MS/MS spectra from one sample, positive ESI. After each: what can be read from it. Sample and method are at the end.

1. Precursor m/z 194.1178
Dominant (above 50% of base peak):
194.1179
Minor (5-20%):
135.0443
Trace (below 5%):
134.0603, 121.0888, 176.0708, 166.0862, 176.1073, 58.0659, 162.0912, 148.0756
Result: The ion is C11H16NO2+. (p = 1.00). Observed at 1.5 min.
Peak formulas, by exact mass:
  m/z 58.0659 C3H8N+
  m/z 121.0888 C8H11N+•
  m/z 134.0603 C8H8NO+ (loss of C3H8O)
  m/z 135.0443 C8H7O2+ (loss of C3H9N)
  m/z 148.0756 C9H10NO+ (loss of C2H6O)
  m/z 162.0912 C10H12NO+ (loss of CH4O)
  m/z 166.0862 C9H12NO2+ (loss of C2H4)
  m/z 176.1073 C11H14NO+ (loss of H2O)
  m/z 194.1179 C11H16NO2+ precursor

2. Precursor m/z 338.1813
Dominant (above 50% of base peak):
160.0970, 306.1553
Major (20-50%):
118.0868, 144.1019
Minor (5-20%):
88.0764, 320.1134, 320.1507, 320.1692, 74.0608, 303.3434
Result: Tentative composition C14H28NO8+. (p = 0.72). Observed at 1.4 min.
Peak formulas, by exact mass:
  m/z 74.0608 C3H8NO+
  m/z 88.0764 C4H10NO+
  m/z 118.0868 C5H12NO2+
  m/z 144.1019 C7H14NO2+
  m/z 160.0970 C7H14NO3+
  m/z 306.1553 C13H24NO7+ (loss of CH4O)

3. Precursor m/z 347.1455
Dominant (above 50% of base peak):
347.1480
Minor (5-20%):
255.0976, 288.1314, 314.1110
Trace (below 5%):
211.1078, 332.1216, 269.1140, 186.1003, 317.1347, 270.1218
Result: C14H23N2O8+; most likely C14H22N2O8 as [M+H]+. No structure assigned. Likely class: Carboxylic acids and derivatives. (p = 0.94). Observed at 1.4 min.
Peak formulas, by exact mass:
  m/z 211.1078 C10H15N2O3+
  m/z 255.0976 C11H15N2O5+ (loss of C3H8O3)
  m/z 269.1140 C12H17N2O5+ (loss of C2H6O3)
  m/z 270.1218 C12H18N2O5+•
  m/z 314.1110 C13H18N2O7+•
  m/z 317.1347 C13H21N2O7+ (loss of CH2O)
  m/z 332.1216 C13H20N2O8+•
  m/z 347.1480 C14H23N2O8+ precursor

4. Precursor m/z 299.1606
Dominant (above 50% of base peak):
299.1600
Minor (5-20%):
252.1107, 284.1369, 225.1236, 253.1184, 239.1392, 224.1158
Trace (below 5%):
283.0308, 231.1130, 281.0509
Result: C14H23N2O5+; most likely C14H22N2O5 as [M+H]+. No structure assigned. Likely class: Carboxylic acids and derivatives. (p = 0.97). Observed at 1.4 min.
Peak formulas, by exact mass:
  m/z 224.1158 C11H16N2O3+•
  m/z 225.1236 C11H17N2O3+ (loss of C3H6O2)
  m/z 231.1130 C13H15N2O2+ (loss of CH8O3)
  m/z 239.1392 C12H19N2O3+ (loss of C2H4O2)
  m/z 252.1107 C12H16N2O4+•
  m/z 253.1184 C12H17N2O4+ (loss of C2H6O)
  m/z 284.1369 C13H20N2O5+•
  m/z 299.1600 C14H23N2O5+ precursor

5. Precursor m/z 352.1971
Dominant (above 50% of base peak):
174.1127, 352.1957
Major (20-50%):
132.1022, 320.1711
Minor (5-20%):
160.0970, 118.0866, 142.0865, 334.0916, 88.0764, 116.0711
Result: Tentative composition C15H30NO8+. (p = 0.79). Observed at 1.4 min.
Peak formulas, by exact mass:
  m/z 88.0764 C4H10NO+
  m/z 116.0711 C5H10NO2+
  m/z 118.0866 C5H12NO2+
  m/z 132.1022 C6H14NO2+
  m/z 142.0865 C7H12NO2+
  m/z 160.0970 C7H14NO3+
  m/z 174.1127 C8H16NO3+
  m/z 320.1711 C14H26NO7+ (loss of CH4O)
  m/z 352.1957 C15H30NO8+ precursor

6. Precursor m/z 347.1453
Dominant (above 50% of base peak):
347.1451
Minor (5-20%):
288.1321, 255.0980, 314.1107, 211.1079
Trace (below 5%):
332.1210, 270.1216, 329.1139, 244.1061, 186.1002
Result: C14H23N2O8+; most likely C14H22N2O8 as [M+H]+. No structure assigned. Likely class: Carboxylic acids and derivatives. (p = 0.91). Observed at 1.5 min.
Peak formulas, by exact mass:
  m/z 211.1079 C10H15N2O3+
  m/z 244.1061 C10H16N2O5+•
  m/z 255.0980 C11H15N2O5+ (loss of C3H8O3)
  m/z 270.1216 C12H18N2O5+•
  m/z 288.1321 C12H20N2O6+•
  m/z 314.1107 C13H18N2O7+•
  m/z 347.1451 C14H23N2O8+ precursor

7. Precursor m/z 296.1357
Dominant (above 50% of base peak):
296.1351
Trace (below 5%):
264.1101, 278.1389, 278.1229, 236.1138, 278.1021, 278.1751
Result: Unknown. Observed at 1.4 min.

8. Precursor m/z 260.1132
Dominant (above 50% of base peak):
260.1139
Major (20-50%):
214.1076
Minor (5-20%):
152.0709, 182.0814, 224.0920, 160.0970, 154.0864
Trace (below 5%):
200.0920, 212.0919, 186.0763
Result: C11H18NO6+; most likely C11H17NO6 as [M+H]+. No structure assigned. (p = 0.96). Observed at 1.4 min.
Peak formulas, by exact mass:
  m/z 152.0709 C8H10NO2+
  m/z 154.0864 C8H12NO2+
  m/z 160.0970 C7H14NO3+
  m/z 182.0814 C9H12NO3+ (loss of C2H6O3)
  m/z 186.0763 C8H12NO4+ (loss of C3H6O2)
  m/z 200.0920 C9H14NO4+ (loss of C2H4O2)
  m/z 212.0919 C10H14NO4+ (loss of CH4O2)
  m/z 214.1076 C10H16NO4+ (loss of CH2O2)
  m/z 224.0920 C11H14NO4+ (loss of 2 H2O)
  m/z 260.1139 C11H18NO6+ precursor

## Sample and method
Listed for the study as a whole: Synechococcus, environmental samples
Acquired on: Orbitrap QExactive HF
Preparation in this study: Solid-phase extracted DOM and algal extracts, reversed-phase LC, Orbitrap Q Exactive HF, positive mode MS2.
Material: marine DOM
Dataset: DOM Interlab-LCMS 2021 - lab15
Repository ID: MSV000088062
